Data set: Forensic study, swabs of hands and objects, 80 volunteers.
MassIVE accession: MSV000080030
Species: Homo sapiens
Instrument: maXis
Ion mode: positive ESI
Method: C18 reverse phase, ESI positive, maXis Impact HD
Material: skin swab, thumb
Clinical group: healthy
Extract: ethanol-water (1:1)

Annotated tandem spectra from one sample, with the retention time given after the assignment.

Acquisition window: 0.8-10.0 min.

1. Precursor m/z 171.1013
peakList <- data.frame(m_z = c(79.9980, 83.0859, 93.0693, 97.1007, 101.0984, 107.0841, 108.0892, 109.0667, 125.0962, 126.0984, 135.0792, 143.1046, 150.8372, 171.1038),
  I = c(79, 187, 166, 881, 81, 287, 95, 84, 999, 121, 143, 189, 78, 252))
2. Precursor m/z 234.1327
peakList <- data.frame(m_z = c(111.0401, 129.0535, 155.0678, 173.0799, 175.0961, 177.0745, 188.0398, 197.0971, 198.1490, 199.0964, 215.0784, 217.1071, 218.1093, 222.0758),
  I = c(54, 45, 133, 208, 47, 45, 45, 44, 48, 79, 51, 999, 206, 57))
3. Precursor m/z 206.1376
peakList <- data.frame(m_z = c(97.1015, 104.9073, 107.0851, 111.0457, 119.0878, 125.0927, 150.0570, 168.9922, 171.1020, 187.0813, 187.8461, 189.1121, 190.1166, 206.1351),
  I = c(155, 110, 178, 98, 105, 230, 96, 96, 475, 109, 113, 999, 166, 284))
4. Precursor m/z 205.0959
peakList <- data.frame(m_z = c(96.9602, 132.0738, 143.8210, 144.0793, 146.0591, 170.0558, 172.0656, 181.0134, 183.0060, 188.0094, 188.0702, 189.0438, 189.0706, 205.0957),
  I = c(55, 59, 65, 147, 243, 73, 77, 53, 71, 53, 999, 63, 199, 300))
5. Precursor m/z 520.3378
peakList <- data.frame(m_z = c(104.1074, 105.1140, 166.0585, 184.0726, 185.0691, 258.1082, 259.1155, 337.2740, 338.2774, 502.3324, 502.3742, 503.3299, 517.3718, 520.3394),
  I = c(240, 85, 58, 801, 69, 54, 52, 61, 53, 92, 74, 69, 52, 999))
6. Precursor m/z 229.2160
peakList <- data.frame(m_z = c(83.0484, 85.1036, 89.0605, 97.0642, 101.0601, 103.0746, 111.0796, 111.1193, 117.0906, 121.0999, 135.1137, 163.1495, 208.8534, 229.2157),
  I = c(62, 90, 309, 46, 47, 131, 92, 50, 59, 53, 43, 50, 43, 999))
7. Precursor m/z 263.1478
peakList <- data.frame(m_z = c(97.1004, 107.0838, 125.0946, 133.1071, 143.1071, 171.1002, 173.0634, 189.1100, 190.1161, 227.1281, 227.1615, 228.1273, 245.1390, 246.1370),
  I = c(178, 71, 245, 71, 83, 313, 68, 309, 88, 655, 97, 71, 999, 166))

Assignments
1 (171.1013): The ion is C9H15O3+. It comes off at 3.2 min.
Ranked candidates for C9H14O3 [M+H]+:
  5% 3-butyl-3-methyloxolane-2,5-dione, CCCCC1(C)CC(=O)OC1=O
  5% 3,3,4,4-tetramethyloxane-2,6-dione, CC1(C)CC(=O)OC(=O)C1(C)C
  3% 3-methyl-3-propyloxane-2,6-dione, CCCC1(C)CCC(=O)OC1=O
  87% not listed
Peak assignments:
  83.0859 C6H11+ (C3H4O3 lost)
  93.0693 C7H9+ (C2H6O3 lost)
  97.1007 C7H13+ (C2H2O3 lost)
  107.0841 C8H11+ (CH2O2 + H2O lost)
  125.0962 C8H13O+ (CH2O2 lost)
  135.0792 C9H11O+ (2 H2O lost)
2 (234.1327): The ion is C10H20NO5+. It comes off at 2.9 min.
Peak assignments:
  129.0535 C6H9O3+ (C4H11NO2 lost)
  173.0799 C8H13O4+ (C2H7NO lost)
  175.0961 C8H15O4+ (C2H5NO lost)
  177.0745 C7H13O5+ (C3H7N lost)
  199.0964 C10H15O4+ (H2O + NH3 lost)
  217.1071 C10H17O5+ (NH3 lost)
3 (206.1376): The ion is C9H20NO4+. (p = 0.97). It comes off at 3.2 min.
Peak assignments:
  97.1015 C7H13+ (C2H7NO4 lost)
  107.0851 C8H11+ (CH9NO4 lost)
  171.1020 C9H15O3+ (H2O + NH3 lost)
  189.1121 C9H17O4+ (NH3 lost)
4 (205.0959): Ion C11H13N2O2+, likely [M+H]+ of C11H12N2O2; structure open. (p = 0.90). It comes off at 1.3 min.
Ranked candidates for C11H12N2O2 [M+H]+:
  24% Tryptophan, NC(Cc1c[nH]c2ccccc12)C(=O)O
  3% 2-(1H-indol-3-ylmethylamino)acetic acid, O=C(O)CNCc1c[nH]c2ccccc12
  73% not listed
Peak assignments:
  144.0793 C10H10N+ (CH3NO2 lost)
  146.0591 C9H8NO+ (C2H5NO lost)
  188.0702 C11H10NO2+ (NH3 lost)
  205.0957 C11H13N2O2+ precursor
5 (520.3378): LPC 18:2, C26H50NO7P, [M+H]+; lysophosphatidylcholine by its class-specific fragments. The chain is known only by its carbons and double bonds. It comes off at 5.8 min.
Peak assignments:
  104.1074 C5H14NO+
  184.0726 C5H15NO4P+
  258.1082 C8H21NO6P+
  337.2740 C21H37O3+ (C5H14NO4P lost)
  520.3394 C26H51NO7P+ precursor
6 (229.2160): The ion is C14H29O2+. It comes off at 7.1 min.
Ranked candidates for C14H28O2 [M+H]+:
  9% Myristic acid, CCCCCCCCCCCCCC(=O)O
  8% Ethyl dodecanoate, CCCCCCCCCCCC(=O)OCC
  6% Dodecyl acetate, CCCCCCCCCCCCOC(C)=O
  77% not listed
Peak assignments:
  83.0484 C5H7O+ (C9H22O lost)
  97.0642 C6H9O+ (C8H20O lost)
  101.0601 C5H9O2+ (C9H20 lost)
  103.0746 C5H11O2+ (C9H18 lost)
  111.0796 C7H11O+ (C7H18O lost)
  117.0906 C6H13O2+ (C8H16 lost)
  121.0999 C9H13+ (C5H16O2 lost)
  229.2157 C14H29O2+ precursor
7 (263.1478): Ion C12H23O6+, likely [M+H]+ of C12H22O6; structure open. (p = 0.96). It comes off at 3.1 min.
Peak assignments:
  97.1004 C7H13+ (C5H10O6 lost)
  125.0946 C8H13O+ (C4H10O5 lost)
  143.1071 C8H15O2+ (C4H8O4 lost)
  171.1002 C9H15O3+ (C3H8O3 lost)
  227.1281 C12H19O4+ (2 H2O lost)
  245.1390 C12H21O5+ (H2O lost)
